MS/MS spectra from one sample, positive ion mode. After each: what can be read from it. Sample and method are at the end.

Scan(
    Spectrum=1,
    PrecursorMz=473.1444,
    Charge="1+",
    peaks=[(473.1447,1.00,"C24H25O10+ precursor"),(429.1183,0.64,"C22H21O9+"),(403.1027,0.31,"C20H19O9+"),(385.0920,0.13,"C20H17O8+"),(341.0661,0.04,"C18H13O7+"),(263.0914,0.03,"C14H15O5+"),(219.0653,0.03,"C12H11O4+"),(193.0496,0.43,"C10H9O4+"),(175.0390,0.03,"C10H7O3+"),(149.0235,0.58,"C8H5O3+"),(139.0390,0.02)]
)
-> Composition C24H25O10+; not identified further. Confidence 0.90. Elutes at 575 s.

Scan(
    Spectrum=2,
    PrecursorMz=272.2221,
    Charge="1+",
    peaks=[(272.2206,0.03,"C15H30NO3+ precursor"),(240.1959,1.00,"C14H26NO2+"),(222.1854,0.09,"C14H24NO+"),(212.2009,0.04),(195.1745,0.09,"C13H23O+"),(194.1904,0.20,"C13H24N+"),(187.1482,0.06,"C14H19+"),(177.1639,0.15,"C13H21+"),(160.1333,0.06,"C8H18NO2+"),(152.1435,0.02),(142.1227,0.04,"C8H16NO+"),(138.1278,0.04),(135.1169,0.06,"C10H15+"),(125.0962,0.05,"C8H13O+"),(124.1121,0.03),(121.1013,0.11,"C9H13+"),(111.1168,0.02),(111.0806,0.02),(109.1013,0.04,"C8H13+"),(107.0856,0.05,"C8H11+"),(97.1013,0.08,"C7H13+"),(97.0649,0.02),(95.0856,0.18,"C7H11+"),(93.0700,0.03),(85.1014,0.02),(83.0857,0.05,"C6H11+"),(81.0701,0.08,"C6H9+")]
)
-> Composition C15H30NO3+; not identified further. Confidence 1.00. Elutes at 581 s.

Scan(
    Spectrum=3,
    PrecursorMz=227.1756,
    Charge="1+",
    peaks=[(227.1758,0.49,"C12H23N2O2+ precursor"),(209.1652,0.34,"C12H21N2O+"),(149.1326,0.03),(100.1121,1.00,"C6H14N+"),(85.0650,0.07,"C5H9O+"),(83.0858,0.06,"C6H11+")]
)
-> Composition C12H23N2O2+; not identified further. Confidence 1.00. Elutes at 580 s.

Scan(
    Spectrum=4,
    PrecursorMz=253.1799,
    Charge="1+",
    peaks=[(253.1829,0.22,"C15H25O3+ precursor"),(235.1694,0.13,"C15H23O2+"),(235.1134,0.05),(225.1484,0.26,"C13H21O3+"),(207.1755,0.05,"C14H23O+"),(197.1172,0.33,"C11H17O3+"),(189.1642,0.06,"C14H21+"),(179.1068,0.05,"C11H15O2+"),(175.1481,0.05,"C13H19+"),(163.0755,0.61),(153.0911,1.00,"C9H13O2+"),(149.1329,0.04,"C11H17+"),(137.0962,0.06,"C9H13O+"),(135.1165,0.05,"C10H15+"),(135.0806,0.08,"C9H11O+"),(133.1015,0.07,"C10H13+"),(121.1012,0.07,"C9H13+"),(119.0858,0.05,"C9H11+"),(109.1012,0.09,"C8H13+"),(109.0651,0.07,"C7H9O+"),(107.0857,0.14,"C8H11+"),(105.0336,0.51,"C7H5O+"),(98.9842,0.24),(95.0856,0.07,"C7H11+"),(95.0491,0.09,"C6H7O+"),(93.0700,0.08,"C7H9+"),(83.0857,0.11,"C6H11+"),(81.0701,0.06,"C6H9+")]
)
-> Composition C15H25O3+; not identified further. Confidence 1.00. Elutes at 576 s.

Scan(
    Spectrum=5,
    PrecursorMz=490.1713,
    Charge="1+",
    peaks=[(473.1448,1.00,"C24H25O10+"),(429.1184,0.42,"C22H21O9+"),(403.1027,0.19,"C20H19O9+"),(385.0921,0.11,"C20H17O8+"),(341.0668,0.03),(194.1176,0.04,"C11H16NO2+"),(193.0496,0.22,"C10H9O4+"),(149.0235,0.25,"C8H5O3+")]
)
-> C24H28NO10+; most likely C24H24O10 as [M+NH4]+. No structure assigned. Confidence 0.97. Elutes at 581 s.
Candidates for C24H24O10 [M+NH4]+, with the chance of each: O=C1OCCOCCOC(=O)c2ccc(cc2)C(=O)OCCOCCOC(=O)c2ccc1cc2, p=22%; O=C1OCCOCCOC(=O)c2cccc(c2)C(=O)OCCOCCOC(=O)c2cccc1c2, p=13%; O=C1OCCOCCOC(=O)c2ccccc2C(=O)OCCOCCOC(=O)c2ccccc21, p=5%; not listed, p=60%

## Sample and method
Source given for the study: environmental samples
Acquired on: Q Exactive
Setting: coral reef
Material: reef water dissolved organic matter
Dataset: Moorea2021 Diel PearlJam Recharge
